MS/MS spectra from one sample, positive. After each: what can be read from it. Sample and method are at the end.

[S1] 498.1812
# Faint [0-15%]
97.0285 [C5H5O2+] 127.0392 [C6H7O3+] 145.0498 [C6H9O4+] 158.0530 223.0603 [C11H11O5+] 283.0811
# Moderate [15-50%]
85.0284 [C4H5O2+] 125.0235
# Intense [50-100%]
157.0495 [C7H9O4+]
Result: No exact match. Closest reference: Orcinol gentiobioside, Cc1cc(O)cc(OC2OC(COC3OC(CO)C(O)C(O)C3O)C(O)C(O)C2O)c1 ([M+NH4]+ 466.1919), shifted by +31.9898 (+O2). Ion C19H32NO14+, neutral C19H28O14. The link is tentative. It comes off at 25 s.

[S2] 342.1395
# Faint [0-15%]
57.0339 [C3H5O+] 99.0440 [C5H7O2+] 109.0285 [C6H5O2+] 133.0498 [C5H9O4+] 159.0653 [C7H11O4+] 324.1187
# Moderate [15-50%]
69.0338 [C4H5O+] 73.0287 [C3H5O2+] 103.0390 [C4H7O3+] 145.0496 [C6H9O4+] 157.0493 [C7H9O4+] 163.0601 [C6H11O5+] 175.0601 [C7H11O5+] 198.0765 [C9H12NO4+]
# Intense [50-100%]
85.0285 [C4H5O2+] 97.0284 [C5H5O2+] 115.0391 [C5H7O3+] 127.0391 [C6H7O3+]
Result: Composition C12H24NO10+; not identified further. (p = 0.99). It comes off at 20 s.

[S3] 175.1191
# Faint [0-15%]
56.9652 87.0441 98.9753 112.0870 [C5H10N3+] 113.0710 [C5H9N2O+] 115.0867 [C5H11N2O+] 118.0863 119.0189 131.0018 167.0227
# Moderate [15-50%]
130.0977 [C5H12N3O+] 149.0122 158.0923 [C6H12N3O2+] 159.0764
# Intense [50-100%]
60.0560 70.0654 [C4H8N+] 116.0707 [C5H10NO2+] 175.1191 [C6H15N4O2+ (precursor)]
Result: Level 3: C6H14N4O2 | [M+H]+ | Arginine or isomer | N=C(N)NCCCC(N)C(=O)O. Belongs to Organic acids and derivatives > Carboxylic acids and derivatives. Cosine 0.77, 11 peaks. It comes off at 15 s.

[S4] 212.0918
# Faint [0-15%]
70.0654 [C4H8N+] 112.0871 127.0584
# Intense [50-100%]
87.0441 [C4H7O2+] 126.0551 [C6H8NO2+] 212.0918 [C10H14NO4+ (precursor)]
Result: Composition C10H14NO4+; not identified further. Class: Pyridines and derivatives. (p = 0.99). It comes off at 26 s.
Chance of each structure for C10H13NO4 [M+H]+: 4-(3-hydroxy-2-methyl-4-oxo-1-pyridinyl)butanoic acid, Cc1c(O)c(=O)ccn1CCCC(=O)O (0.27) | something else (0.73)

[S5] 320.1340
# Faint [0-15%]
69.0338 [C4H5O+] 97.0285 [C5H5O2+] 127.0392 [C6H7O3+] 142.0582 145.0498 [C6H9O4+]
# Moderate [15-50%]
85.0284 [C4H5O2+] 109.0285 [C6H5O2+]
# Intense [50-100%]
141.0549 [C7H9O3+]
Result: Likely formula C13H18O8 ([M+NH4]+, ion C13H22NO8+). Class: Organooxygen compounds. (p = 0.97). It comes off at 29 s.
Chance of each structure for C13H18O8 [M+NH4]+: Methoxybenzenediol + O-Hex, COc1cc(O)ccc1OC1OC(CO)C(O)C(O)C1O (0.26) | COc1cc(O)cc(OC2OC(CO)C(O)C(O)C2O)c1 (0.13) | Tachioside, COc1cc(OC2OC(CO)C(O)C(O)C2O)ccc1O (0.12) | COc1ccc(O)c(OC2OC(CO)C(O)C(O)C2O)c1 (0.07) | COc1c(O)cccc1OC1OC(CO)C(O)C(O)C1O (0.06) | something else (0.36)

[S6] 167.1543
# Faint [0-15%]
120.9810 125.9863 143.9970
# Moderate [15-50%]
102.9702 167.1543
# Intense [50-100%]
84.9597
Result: Unassigned. It comes off at 4 s.

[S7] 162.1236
# Faint [0-15%]
69.0338 [C4H5O+] 71.0494 [C4H7O+] 85.0649 [C5H9O+] 86.0602 [C4H8NO+] 97.0284 99.0440 127.0391 128.9511 130.0977 [C5H12N3O+] 144.1133 [C6H14N3O+]
# Moderate [15-50%]
84.9598 85.0285 [C4H5O2+] 112.0870 [C5H10N3+]
# Intense [50-100%]
70.0654 [C4H8N+]
Result: Likely formula C6H15N3O2 ([M+H]+, ion C6H16N3O2+). (p = 0.91). It comes off at 20 s.

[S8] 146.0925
# Faint [0-15%]
60.0812 [C3H10N+] 69.0338 [C4H5O+] 84.0444 85.0285 86.0965 88.0474 111.0554 [C5H7N2O+] 128.0820 [C5H10N3O+] 128.1071
# Moderate [15-50%]
60.0560 86.0601 [C4H8NO+] 104.0706 [C4H10NO2+]
# Intense [50-100%]
87.0441 [C4H7O2+] 146.0925 [C5H12N3O2+ (precursor)]
Result: [M+H]+ of C5H11N3O2. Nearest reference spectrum 4-guanidinobutanoic acid, N=C(N)NCCCC(=O)O; the fit is partial, so an isomer is as likely. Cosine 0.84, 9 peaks. It comes off at 17 s.

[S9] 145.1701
# Faint [0-15%]
72.0810 [C4H10N+] 84.9598 101.1155 121.9662 123.9646
# Moderate [15-50%]
122.0194
# Intense [50-100%]
100.1120 [C6H14N+]
Result: Likely formula C8H20N2 ([M+H]+, ion C8H21N2+). Class: Organonitrogen compounds. (p = 0.96). It comes off at 4 s.

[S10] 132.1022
# Faint [0-15%]
70.0654 [C4H8N+] 71.0494 [C4H7O+] 87.0441 [C4H7O2+] 87.0998 90.9477 114.0551 122.0193 125.0029
# Moderate [15-50%]
72.9374 86.0601 [C4H8NO+] 113.9638
# Intense [50-100%]
86.0965 [C5H12N+]
Result: Likely formula C6H13NO2 ([M+H]+, ion C6H14NO2+). Class: Carboxylic acids and derivatives. (p = 0.95). It comes off at 23 s.
Chance of each structure for C6H13NO2 [M+H]+: Leucine, CC(C)CC(N)C(=O)O (0.28) | Isoleucine, CCC(C)C(N)C(=O)O (0.12) | Norleucine, CCCCC(N)C(=O)O (0.05) | something else (0.55)

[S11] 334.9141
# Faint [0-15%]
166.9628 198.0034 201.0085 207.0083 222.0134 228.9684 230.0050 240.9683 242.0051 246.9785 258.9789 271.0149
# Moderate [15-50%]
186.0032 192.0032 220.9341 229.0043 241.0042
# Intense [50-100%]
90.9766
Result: Unknown. It comes off at 14 s.

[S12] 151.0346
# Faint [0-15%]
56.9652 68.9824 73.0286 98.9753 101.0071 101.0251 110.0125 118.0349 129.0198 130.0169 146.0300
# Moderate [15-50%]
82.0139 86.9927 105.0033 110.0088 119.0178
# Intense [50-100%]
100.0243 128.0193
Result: Unknown. It comes off at 15 s.

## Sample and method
Source: Homo sapiens
Mass spectrometer: Q Exactive
Run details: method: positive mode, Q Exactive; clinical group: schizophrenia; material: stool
Title: Schizophrenia and aging study
MassIVE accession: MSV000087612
